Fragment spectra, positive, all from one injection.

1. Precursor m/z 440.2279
405.1929 → 90 [C22H29O7+]
391.1767 → 88 [C21H27O7+]
391.1372 → 63
373.1653 → 96 [C21H25O6+]
359.1490 → 64 [C20H23O6+]
345.1704 → 100 [C20H25O5+]
331.1549 → 54 [C19H23O5+]
327.1599 → 74 [C20H23O4+]
313.1437 → 69 [C19H21O4+]
285.1489 → 59
-> Ion C22H34NO8+, likely [M+NH4]+ of C22H30O8; structure open. Eluted at 478 s.

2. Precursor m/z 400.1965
351.1441 → 100 [C18H23O7+]
333.1335 → 53 [C18H21O6+]
323.1493 → 43 [C17H23O6+]
319.1178 → 48 [C17H19O6+]
305.1386 → 76 [C17H21O5+]
291.1231 → 67 [C16H19O5+]
277.1438 → 39 [C16H21O4+]
273.1126 → 65 [C16H17O4+]
245.1172 → 70
231.1016 → 45
-> Ion C19H30NO8+, likely [M+NH4]+ of C19H26O8; structure open. Eluted at 479 s.

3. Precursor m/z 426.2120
409.1859 → 46 [C21H29O8+]
391.1738 → 61
377.1595 → 92 [C20H25O7+]
359.1487 → 66 [C20H23O6+]
331.1540 → 70 [C19H23O5+]
317.1384 → 47 [C18H21O5+]
313.1433 → 44 [C19H21O4+]
299.1281 → 60 [C18H19O4+]
271.1330 → 45
101.0602 → 100 [C5H9O2+]
-> Ion C21H32NO8+, likely [M+NH4]+ of C21H28O8; structure open. Eluted at 481 s.

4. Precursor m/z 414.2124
379.1747 → 65
365.1609 → 100 [C19H25O7+]
347.1499 → 89 [C19H23O6+]
337.1657 → 50 [C18H25O6+]
333.1344 → 52 [C18H21O6+]
319.1551 → 81 [C18H23O5+]
305.1391 → 60 [C17H21O5+]
287.1288 → 80 [C17H19O4+]
259.1339 → 61
96.0813 → 86
-> Composition C20H32NO8+; not identified further. Eluted at 482 s.

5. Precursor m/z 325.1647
293.1388 → 34 [C16H21O5+]
275.1281 → 31 [C16H19O4+]
265.1429 → 42
247.1328 → 31 [C15H19O3+]
233.1174 → 100 [C14H17O3+]
215.1070 → 45 [C14H15O2+]
205.1224 → 55 [C13H17O2+]
187.1121 → 41 [C13H15O+]
173.0963 → 33 [C12H13O+]
137.0598 → 57 [C8H9O2+]
-> Ion C17H25O6+, likely [M+H]+ of C17H24O6; structure open. Eluted at 483 s.

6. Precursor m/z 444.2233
395.1706 → 100 [C20H27O8+]
377.1597 → 84 [C20H25O7+]
363.1443 → 67 [C19H23O7+]
349.1653 → 66 [C19H25O6+]
345.1336 → 61 [C19H21O6+]
335.1488 → 62 [C18H23O6+]
317.1387 → 81 [C18H21O5+]
285.1124 → 53
257.1180 → 53
234.1125 → 66 [C13H16NO3+]
-> Composition C21H34NO9+; not identified further. Eluted at 484 s.

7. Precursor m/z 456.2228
421.1833 → 49
407.1716 → 100 [C21H27O8+]
389.1592 → 81
375.1434 → 49
361.1645 → 74 [C20H25O6+]
347.1495 → 62 [C19H23O6+]
329.1387 → 80 [C19H21O5+]
315.1231 → 50
301.1436 → 60
269.1177 → 54
-> Ion C22H34NO9+, likely [M+NH4]+ of C22H30O9; structure open. Eluted at 484 s.

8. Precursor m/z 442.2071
407.1623 → 55
393.1543 → 100 [C20H25O8+]
375.1819 → 66
375.1431 → 59
361.1284 → 56 [C19H21O7+]
347.1492 → 69 [C19H23O6+]
333.1340 → 63 [C18H21O6+]
315.1599 → 56 [C19H23O4+]
315.1232 → 73 [C18H19O5+]
287.1284 → 58
-> Ion C21H32NO9+, likely [M+NH4]+ of C21H28O9; structure open. Eluted at 484 s.

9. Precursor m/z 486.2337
437.1848 → 75
419.1677 → 80
405.1551 → 54 [C21H25O8+]
391.1766 → 60 [C21H27O7+]
359.1495 → 75 [C20H23O6+]
327.1230 → 52
299.1284 → 60
219.1377 → 70 [C14H19O2+]
209.1171 → 100 [C12H17O3+]
135.0804 → 58 [C9H11O+]
-> Ion C23H36NO10+, likely [M+NH4]+ of C23H32O10; structure open. Eluted at 485 s.

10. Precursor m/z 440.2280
423.2090 → 46
405.1918 → 75 [C22H29O7+]
391.1755 → 100 [C21H27O7+]
373.1649 → 83 [C21H25O6+]
345.1698 → 73 [C20H25O5+]
331.1543 → 52 [C19H23O5+]
327.1593 → 50 [C20H23O4+]
313.1435 → 64 [C19H21O4+]
285.1488 → 48
178.1227 → 43 [C11H16NO+]
-> Composition C22H34NO8+; not identified further. Eluted at 487 s.

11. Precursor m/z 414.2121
379.1756 → 59 [C20H27O7+]
365.1602 → 100 [C19H25O7+]
347.1494 → 93 [C19H23O6+]
333.1337 → 52 [C18H21O6+]
319.1546 → 80 [C18H23O5+]
315.1232 → 49 [C18H19O5+]
305.1388 → 68 [C17H21O5+]
287.1283 → 85 [C17H19O4+]
259.1335 → 60
245.1173 → 52
-> Ion C20H32NO8+, likely [M+NH4]+ of C20H28O8; structure open. Eluted at 487 s.

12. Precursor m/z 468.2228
433.1787 → 49
419.1705 → 100 [C22H27O8+]
401.1546 → 72
391.1783 → 52
373.1637 → 66
359.1489 → 56 [C20H23O6+]
341.1385 → 67 [C20H21O5+]
313.1441 → 54
299.1282 → 45
281.1175 → 48
-> Ion C23H34NO9+, likely [M+NH4]+ of C23H30O9; structure open. Eluted at 489 s.

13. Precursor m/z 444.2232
395.1748 → 96
377.1596 → 85 [C20H25O7+]
363.1441 → 71 [C19H23O7+]
349.1650 → 71 [C19H25O6+]
345.1341 → 61 [C19H21O6+]
335.1494 → 76 [C18H23O6+]
317.1391 → 100 [C18H21O5+]
303.1235 → 59
275.1284 → 68
257.1176 → 61
-> Ion C21H34NO9+, likely [M+NH4]+ of C21H30O9; structure open. Eluted at 490 s.

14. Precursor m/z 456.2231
407.1707 → 100 [C21H27O8+]
389.1597 → 86 [C21H25O7+]
379.1770 → 54 [C20H27O7+]
361.1646 → 79 [C20H25O6+]
347.1491 → 64 [C19H23O6+]
329.1387 → 85 [C19H21O5+]
315.1230 → 51
301.1436 → 55
287.1282 → 54
269.1175 → 55
-> Ion C22H34NO9+, likely [M+NH4]+ of C22H30O9; structure open. Eluted at 490 s.

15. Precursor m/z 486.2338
437.1840 → 96
419.1685 → 87
405.1546 → 71 [C21H25O8+]
391.1765 → 66 [C21H27O7+]
387.1427 → 62
377.1613 → 76 [C20H25O7+]
359.1492 → 100 [C20H23O6+]
331.1542 → 61
317.1383 → 68
299.1280 → 76
-> Ion C23H36NO10+, likely [M+NH4]+ of C23H32O10; structure open. Eluted at 492 s.

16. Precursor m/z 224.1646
224.1646 → 100 [C13H22NO2+ precursor]
206.1540 → 77 [C13H20NO+]
178.1227 → 5 [C11H16NO+]
164.1071 → 26 [C10H14NO+]
163.0993 → 4
152.1071 → 5 [C9H14NO+]
150.0913 → 3 [C9H12NO+]
138.0914 → 4 [C8H12NO+]
136.0757 → 4 [C8H10NO+]
-> Ion C13H22NO2+, likely [M+H]+ of C13H21NO2; structure open. Eluted at 493 s.

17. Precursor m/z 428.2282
379.1764 → 75 [C20H27O7+]
361.1649 → 71 [C20H25O6+]
333.1702 → 98 [C19H25O5+]
315.1598 → 100 [C19H23O4+]
305.1389 → 62
301.1439 → 78 [C18H21O4+]
277.1441 → 76 [C16H21O4+]
245.1173 → 79
223.0955 → 71
143.0707 → 74 [C7H11O3+]
-> Ion C21H34NO8+, likely [M+NH4]+ of C21H30O8; structure open. Eluted at 494 s.

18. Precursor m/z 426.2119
391.1722 → 52
390.2014 → 94
388.2043 → 87
377.1600 → 100 [C20H25O7+]
359.1492 → 66 [C20H23O6+]
345.1335 → 61 [C19H21O6+]
331.1542 → 78 [C19H23O5+]
317.1387 → 68 [C18H21O5+]
299.1282 → 66 [C18H19O4+]
271.1331 → 57
-> Ion C21H32NO8+, likely [M+NH4]+ of C21H28O8; structure open. Eluted at 494 s.

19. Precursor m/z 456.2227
407.1702 → 100 [C21H27O8+]
389.1587 → 62
361.1642 → 67
347.1490 → 69 [C19H23O6+]
329.1382 → 65 [C19H21O5+]
315.1222 → 50
301.1430 → 52
287.1277 → 53
283.1328 → 48
269.1170 → 50
-> Ion C22H34NO9+, likely [M+NH4]+ of C22H30O9; structure open. Eluted at 496 s.

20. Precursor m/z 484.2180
435.1559 → 66
417.1996 → 53 [C19H31NO9+•]
375.1436 → 50 [C20H23O7+]
357.1707 → 43 [C21H25O5+]
357.1329 → 48
329.1388 → 42
297.1129 → 47
145.0498 → 55 [C6H9O4+]
128.0426 → 46
127.0392 → 100 [C6H7O3+]
-> Composition C23H34NO10+; not identified further. Eluted at 497 s.

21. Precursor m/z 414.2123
379.1740 → 45
365.1598 → 100 [C19H25O7+]
347.1491 → 65 [C19H23O6+]
333.1333 → 48 [C18H21O6+]
319.1543 → 67 [C18H23O5+]
305.1382 → 67 [C17H21O5+]
287.1282 → 78 [C17H19O4+]
273.1125 → 44
259.1332 → 68
245.1175 → 53
-> Ion C20H32NO8+, likely [M+NH4]+ of C20H28O8; structure open. Eluted at 498 s.

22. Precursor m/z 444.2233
395.1706 → 100 [C20H27O8+]
377.1597 → 72 [C20H25O7+]
363.1438 → 65 [C19H23O7+]
349.1646 → 65 [C19H25O6+]
345.1333 → 53 [C19H21O6+]
335.1494 → 75 [C18H23O6+]
317.1387 → 88 [C18H21O5+]
303.1233 → 55
275.1280 → 55
257.1174 → 64
-> Ion C21H34NO9+, likely [M+NH4]+ of C21H30O9; structure open. Eluted at 500 s.

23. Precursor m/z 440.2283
423.2091 → 47
405.1910 → 63 [C22H29O7+]
391.1763 → 100 [C21H27O7+]
373.1652 → 77 [C21H25O6+]
363.1813 → 44 [C20H27O6+]
345.1702 → 73 [C20H25O5+]
331.1544 → 55 [C19H23O5+]
327.1599 → 45 [C20H23O4+]
313.1440 → 65 [C19H21O4+]
285.1490 → 60
-> Ion C22H34NO8+, likely [M+NH4]+ of C22H30O8; structure open. Eluted at 501 s.

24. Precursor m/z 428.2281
393.1945 → 53
379.1765 → 100 [C20H27O7+]
379.1372 → 54
361.1652 → 91 [C20H25O6+]
347.1493 → 52 [C19H23O6+]
333.1703 → 69 [C19H25O5+]
329.1389 → 48 [C19H21O5+]
319.1548 → 53 [C18H23O5+]
301.1438 → 81 [C18H21O4+]
273.1490 → 57
-> Ion C21H34NO8+, likely [M+NH4]+ of C21H30O8; structure open. Eluted at 506 s.

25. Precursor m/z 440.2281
405.1913 → 64 [C22H29O7+]
391.1759 → 100 [C21H27O7+]
373.1646 → 78 [C21H25O6+]
363.1809 → 46 [C20H27O6+]
359.1494 → 43 [C20H23O6+]
345.1702 → 79 [C20H25O5+]
331.1548 → 53 [C19H23O5+]
327.1595 → 48 [C20H23O4+]
313.1438 → 65 [C19H21O4+]
285.1491 → 52
-> Ion C22H34NO8+, likely [M+NH4]+ of C22H30O8; structure open. Eluted at 509 s.

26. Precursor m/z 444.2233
395.1716 → 100 [C20H27O8+]
377.1596 → 74 [C20H25O7+]
363.1439 → 73 [C19H23O7+]
345.1332 → 59 [C19H21O6+]
335.1492 → 82 [C18H23O6+]
317.1386 → 83 [C18H21O5+]
303.1230 → 62
285.1125 → 65
275.1280 → 60
257.1179 → 66
-> Ion C21H34NO9+, likely [M+NH4]+ of C21H30O9; structure open. Eluted at 509 s.

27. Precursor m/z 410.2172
393.1935 → 83
375.1811 → 94 [C21H27O6+]
361.1659 → 100 [C20H25O6+]
361.1279 → 74
343.1548 → 79 [C20H23O5+]
315.1597 → 80 [C19H23O4+]
285.1844 → 89
165.0911 → 78 [C10H13O2+]
133.1014 → 78 [C10H13+]
95.0861 → 78 [C7H11+]
-> Composition C21H32NO7+; not identified further. Eluted at 509 s.

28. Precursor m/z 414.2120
365.1597 → 100 [C19H25O7+]
347.1488 → 66 [C19H23O6+]
337.1646 → 44 [C18H25O6+]
333.1335 → 43 [C18H21O6+]
319.1544 → 66 [C18H23O5+]
305.1384 → 69 [C17H21O5+]
287.1279 → 73 [C17H19O4+]
259.1332 → 65
245.1174 → 46
227.1076 → 43 [C15H15O2+]
-> Ion C20H32NO8+, likely [M+NH4]+ of C20H28O8; structure open. Eluted at 510 s.

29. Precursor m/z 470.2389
421.1930 → 37
403.1746 → 41
375.1820 → 29 [C21H27O6+]
361.1649 → 24 [C20H25O6+]
343.1543 → 37 [C20H23O5+]
315.1595 → 23
311.1280 → 23
297.1487 → 24
283.1330 → 24
145.0860 → 100 [C7H13O3+]
-> Ion C23H36NO9+, likely [M+NH4]+ of C23H32O9; structure open. Eluted at 513 s.

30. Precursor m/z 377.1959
377.1969 → 62 [C21H29O6+ precursor]
359.1859 → 42 [C21H27O5+]
345.1710 → 100 [C20H25O5+]
327.1596 → 50 [C20H23O4+]
303.1597 → 75 [C18H23O4+]
299.1644 → 56 [C19H23O3+]
285.1492 → 52 [C18H21O3+]
257.1173 → 43 [C16H17O3+]
243.1383 → 40 [C16H19O2+]
229.1225 → 40 [C15H17O2+]
-> Composition C21H29O6+; not identified further. Eluted at 513 s.

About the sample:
Source given for the study: environmental samples
Acquired on: Q Exactive
Preparation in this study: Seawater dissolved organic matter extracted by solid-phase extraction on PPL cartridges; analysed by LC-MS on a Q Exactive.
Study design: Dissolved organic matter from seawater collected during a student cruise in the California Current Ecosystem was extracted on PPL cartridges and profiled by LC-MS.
Extract: solid-phase extraction, PPL cartridge
Material: seawater dissolved organic matter
Setting: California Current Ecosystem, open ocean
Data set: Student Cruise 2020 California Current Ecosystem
Keywords: DOM, Ocean, CCE
